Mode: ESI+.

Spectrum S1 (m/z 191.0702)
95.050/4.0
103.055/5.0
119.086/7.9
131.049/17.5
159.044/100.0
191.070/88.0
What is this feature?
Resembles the [M+H-H2O]+ spectrum of Sinapyl alcohol (COc1cc(C=CCO)cc(OC)c1O, m/z 193.0859); the precursor differs by -H2. Ion formula C11H11O3+. The link is tentative. RT = 7.4 min.
Fragment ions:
  95.050 C6H7O+ loss of C5H4O2
  103.055 C8H7+ loss of C3H4O3
  119.086 C9H11+ loss of C2O3
  131.049 C9H7O+ loss of C2H4O2
  159.044 C10H7O2+ loss of CH4O
  191.070 precursor

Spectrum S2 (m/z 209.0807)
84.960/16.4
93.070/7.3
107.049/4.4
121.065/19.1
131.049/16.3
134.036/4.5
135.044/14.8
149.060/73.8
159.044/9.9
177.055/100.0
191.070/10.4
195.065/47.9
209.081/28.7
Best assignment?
Ion formula C11H13O4+; adduct and structure open. RT = 7.4 min.
Fragment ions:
  93.070 C7H9+
  107.049 C7H7O+
  121.065 C8H9O+ loss of C3H4O3
  131.049 C9H7O+ loss of C2H6O3
  135.044 C8H7O2+ loss of C3H6O2
  149.060 C9H9O2+ loss of C2H4O2
  159.044 C10H7O2+ loss of CH6O2
  177.055 C10H9O3+ loss of CH4O
  191.070 C11H11O3+ loss of H2O
  195.065 C10H11O4+ loss of CH2
  209.081 precursor

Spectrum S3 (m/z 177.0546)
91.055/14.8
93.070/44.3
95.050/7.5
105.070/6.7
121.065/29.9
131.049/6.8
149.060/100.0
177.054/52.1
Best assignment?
Ion formula C10H9O3+; adduct and structure open. Likely class: Benzofurans. RT = 7.4 min.
Fragment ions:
  91.055 C7H7+ loss of C3H2O3
  93.070 C7H9+ loss of C3O3
  95.050 C6H7O+ loss of C4H2O2
  105.070 C8H9+ loss of C2O3
  121.065 C8H9O+ loss of C2O2
  131.049 C9H7O+ loss of CH2O2
  149.060 C9H9O2+ loss of CO
  177.054 precursor

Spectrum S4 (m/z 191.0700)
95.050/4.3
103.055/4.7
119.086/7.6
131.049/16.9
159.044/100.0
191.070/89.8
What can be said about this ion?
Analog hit: Sinapyl alcohol | COc1cc(C=CCO)cc(OC)c1O | [M+H-H2O]+ | delta -2.0157 | -H2. Ion formula C11H11O3+. The scaffold is a hypothesis. RT = 7.5 min.
Fragment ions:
  95.050 C6H7O+ loss of C5H4O2
  103.055 C8H7+ loss of C3H4O3
  119.086 C9H11+ loss of C2O3
  131.049 C9H7O+ loss of C2H4O2
  159.044 C10H7O2+ loss of CH4O
  191.070 precursor

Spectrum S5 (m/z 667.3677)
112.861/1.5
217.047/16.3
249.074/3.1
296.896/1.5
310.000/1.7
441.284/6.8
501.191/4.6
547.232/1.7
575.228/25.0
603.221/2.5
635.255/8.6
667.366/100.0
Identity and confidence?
No annotation. RT = 7.5 min

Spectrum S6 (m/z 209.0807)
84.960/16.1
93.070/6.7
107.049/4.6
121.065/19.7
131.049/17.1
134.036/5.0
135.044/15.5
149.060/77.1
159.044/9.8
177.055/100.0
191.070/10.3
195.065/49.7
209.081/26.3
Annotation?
Ion formula C11H13O4+; adduct and structure open. RT = 7.5 min.
Fragment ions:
  93.070 C7H9+
  107.049 C7H7O+
  121.065 C8H9O+ loss of C3H4O3
  131.049 C9H7O+ loss of C2H6O3
  135.044 C8H7O2+ loss of C3H6O2
  149.060 C9H9O2+ loss of C2H4O2
  159.044 C10H7O2+ loss of CH6O2
  177.055 C10H9O3+ loss of CH4O
  191.070 C11H11O3+ loss of H2O
  195.065 C10H11O4+ loss of CH2
  209.081 precursor

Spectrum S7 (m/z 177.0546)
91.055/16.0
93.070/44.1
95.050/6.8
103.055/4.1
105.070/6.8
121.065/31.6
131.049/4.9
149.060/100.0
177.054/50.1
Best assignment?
Ion formula C10H9O3+; adduct and structure open. Likely class: Benzofurans. RT = 7.5 min.
Fragment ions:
  91.055 C7H7+ loss of C3H2O3
  93.070 C7H9+ loss of C3O3
  95.050 C6H7O+ loss of C4H2O2
  103.055 C8H7+ loss of C2H2O3
  105.070 C8H9+ loss of C2O3
  121.065 C8H9O+ loss of C2O2
  131.049 C9H7O+ loss of CH2O2
  149.060 C9H9O2+ loss of CO
  177.054 precursor

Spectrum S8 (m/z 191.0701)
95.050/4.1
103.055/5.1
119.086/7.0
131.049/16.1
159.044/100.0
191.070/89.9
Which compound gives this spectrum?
Level 3: related to the [M+H-H2O]+ ion of Sinapyl alcohol, COc1cc(C=CCO)cc(OC)c1O, with -H2 (-2.0157 Da). Ion formula C11H11O3+. The scaffold is a hypothesis. RT = 7.6 min.
Fragment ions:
  95.050 C6H7O+ loss of C5H4O2
  103.055 C8H7+ loss of C3H4O3
  119.086 C9H11+ loss of C2O3
  131.049 C9H7O+ loss of C2H4O2
  159.044 C10H7O2+ loss of CH4O
  191.070 precursor

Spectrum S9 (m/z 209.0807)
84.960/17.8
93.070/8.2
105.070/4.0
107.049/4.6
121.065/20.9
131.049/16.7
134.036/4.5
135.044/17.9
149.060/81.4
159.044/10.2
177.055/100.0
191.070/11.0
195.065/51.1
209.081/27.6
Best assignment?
Ion formula C11H13O4+; adduct and structure open. RT = 7.6 min.
Fragment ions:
  93.070 C7H9+
  105.070 C8H9+
  107.049 C7H7O+
  121.065 C8H9O+ loss of C3H4O3
  131.049 C9H7O+ loss of C2H6O3
  135.044 C8H7O2+ loss of C3H6O2
  149.060 C9H9O2+ loss of C2H4O2
  159.044 C10H7O2+ loss of CH6O2
  177.055 C10H9O3+ loss of CH4O
  191.070 C11H11O3+ loss of H2O
  195.065 C10H11O4+ loss of CH2
  209.081 precursor

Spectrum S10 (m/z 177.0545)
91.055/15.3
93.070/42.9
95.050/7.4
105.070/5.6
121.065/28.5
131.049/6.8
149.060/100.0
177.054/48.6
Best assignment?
Ion formula C10H9O3+; adduct and structure open. Likely class: Benzofurans. RT = 7.6 min.
Fragment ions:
  91.055 C7H7+ loss of C3H2O3
  93.070 C7H9+ loss of C3O3
  95.050 C6H7O+ loss of C4H2O2
  105.070 C8H9+ loss of C2O3
  121.065 C8H9O+ loss of C2O2
  131.049 C9H7O+ loss of CH2O2
  149.060 C9H9O2+ loss of CO
  177.054 precursor

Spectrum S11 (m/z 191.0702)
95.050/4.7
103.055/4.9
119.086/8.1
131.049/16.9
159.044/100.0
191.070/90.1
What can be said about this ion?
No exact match. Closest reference: Sinapyl alcohol, COc1cc(C=CCO)cc(OC)c1O ([M+H-H2O]+ 193.0859), shifted by -2.0157 (-H2). Ion formula C11H11O3+. Treat the relationship as a lead only. RT = 7.6 min.
Fragment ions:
  95.050 C6H7O+ loss of C5H4O2
  103.055 C8H7+ loss of C3H4O3
  119.086 C9H11+ loss of C2O3
  131.049 C9H7O+ loss of C2H4O2
  159.044 C10H7O2+ loss of CH4O
  191.070 precursor

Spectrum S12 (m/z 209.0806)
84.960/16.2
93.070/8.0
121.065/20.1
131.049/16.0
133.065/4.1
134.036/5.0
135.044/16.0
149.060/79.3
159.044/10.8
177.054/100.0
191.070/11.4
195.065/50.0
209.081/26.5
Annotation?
Ion formula C11H13O4+; adduct and structure open. RT = 7.7 min.
Fragment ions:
  93.070 C7H9+
  121.065 C8H9O+ loss of C3H4O3
  131.049 C9H7O+ loss of C2H6O3
  133.065 C9H9O+ loss of C2H4O3
  135.044 C8H7O2+ loss of C3H6O2
  149.060 C9H9O2+ loss of C2H4O2
  159.044 C10H7O2+ loss of CH6O2
  177.054 C10H9O3+ loss of CH4O
  191.070 C11H11O3+ loss of H2O
  195.065 C10H11O4+ loss of CH2
  209.081 precursor

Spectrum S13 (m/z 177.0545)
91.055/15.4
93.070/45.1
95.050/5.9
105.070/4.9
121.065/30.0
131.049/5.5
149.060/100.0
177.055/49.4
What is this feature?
Ion formula C10H9O3+; adduct and structure open. Likely class: Benzofurans. RT = 7.7 min.
Fragment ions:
  91.055 C7H7+ loss of C3H2O3
  93.070 C7H9+ loss of C3O3
  95.050 C6H7O+ loss of C4H2O2
  105.070 C8H9+ loss of C2O3
  121.065 C8H9O+ loss of C2O2
  131.049 C9H7O+ loss of CH2O2
  149.060 C9H9O2+ loss of CO
  177.055 precursor

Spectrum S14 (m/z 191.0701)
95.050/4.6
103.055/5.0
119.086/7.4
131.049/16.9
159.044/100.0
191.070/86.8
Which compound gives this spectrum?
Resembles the [M+H-H2O]+ spectrum of Sinapyl alcohol (COc1cc(C=CCO)cc(OC)c1O, m/z 193.0859); the precursor differs by -H2. Ion formula C11H11O3+. The scaffold is a hypothesis. RT = 7.7 min.
Fragment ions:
  95.050 C6H7O+ loss of C5H4O2
  103.055 C8H7+ loss of C3H4O3
  119.086 C9H11+ loss of C2O3
  131.049 C9H7O+ loss of C2H4O2
  159.044 C10H7O2+ loss of CH4O
  191.070 precursor

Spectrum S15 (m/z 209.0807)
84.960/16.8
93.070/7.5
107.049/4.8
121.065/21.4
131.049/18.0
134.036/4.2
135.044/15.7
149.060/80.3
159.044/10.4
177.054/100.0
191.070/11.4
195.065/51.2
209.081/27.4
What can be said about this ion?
Ion formula C11H13O4+; adduct and structure open. RT = 7.8 min.
Fragment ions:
  93.070 C7H9+
  107.049 C7H7O+
  121.065 C8H9O+ loss of C3H4O3
  131.049 C9H7O+ loss of C2H6O3
  135.044 C8H7O2+ loss of C3H6O2
  149.060 C9H9O2+ loss of C2H4O2
  159.044 C10H7O2+ loss of CH6O2
  177.054 C10H9O3+ loss of CH4O
  191.070 C11H11O3+ loss of H2O
  195.065 C10H11O4+ loss of CH2
  209.081 precursor

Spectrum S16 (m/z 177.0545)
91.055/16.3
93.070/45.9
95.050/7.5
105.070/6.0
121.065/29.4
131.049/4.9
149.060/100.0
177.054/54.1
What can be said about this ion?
Ion formula C10H9O3+; adduct and structure open. Likely class: Benzofurans. RT = 7.8 min.
Fragment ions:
  91.055 C7H7+ loss of C3H2O3
  93.070 C7H9+ loss of C3O3
  95.050 C6H7O+ loss of C4H2O2
  105.070 C8H9+ loss of C2O3
  121.065 C8H9O+ loss of C2O2
  131.049 C9H7O+ loss of CH2O2
  149.060 C9H9O2+ loss of CO
  177.054 precursor

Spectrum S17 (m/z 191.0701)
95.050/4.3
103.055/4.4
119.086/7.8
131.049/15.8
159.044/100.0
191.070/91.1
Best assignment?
Ion formula C11H11O3+; adduct and structure open. RT = 7.8 min.
Fragment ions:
  95.050 C6H7O+ loss of C5H4O2
  103.055 C8H7+ loss of C3H4O3
  119.086 C9H11+ loss of C2O3
  131.049 C9H7O+ loss of C2H4O2
  159.044 C10H7O2+ loss of CH4O
  191.070 precursor

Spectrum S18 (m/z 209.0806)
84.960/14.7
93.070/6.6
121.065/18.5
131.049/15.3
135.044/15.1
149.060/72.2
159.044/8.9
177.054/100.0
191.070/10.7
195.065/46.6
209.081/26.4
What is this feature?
Ion formula C11H13O4+; adduct and structure open. RT = 7.8 min.
Fragment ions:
  93.070 C7H9+
  121.065 C8H9O+ loss of C3H4O3
  131.049 C9H7O+ loss of C2H6O3
  135.044 C8H7O2+ loss of C3H6O2
  149.060 C9H9O2+ loss of C2H4O2
  159.044 C10H7O2+ loss of CH6O2
  177.054 C10H9O3+ loss of CH4O
  191.070 C11H11O3+ loss of H2O
  195.065 C10H11O4+ loss of CH2
  209.081 precursor

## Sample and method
Source: Stachytarpheta cayennensis
MS platform: Q Exactive
Run details: material: plant; extract: methanol-water (4:1); latitude and longitude as deposited: 21.64 N, 158.05 W; method: C18 reverse phase, positive mode, Q Exactive
Study: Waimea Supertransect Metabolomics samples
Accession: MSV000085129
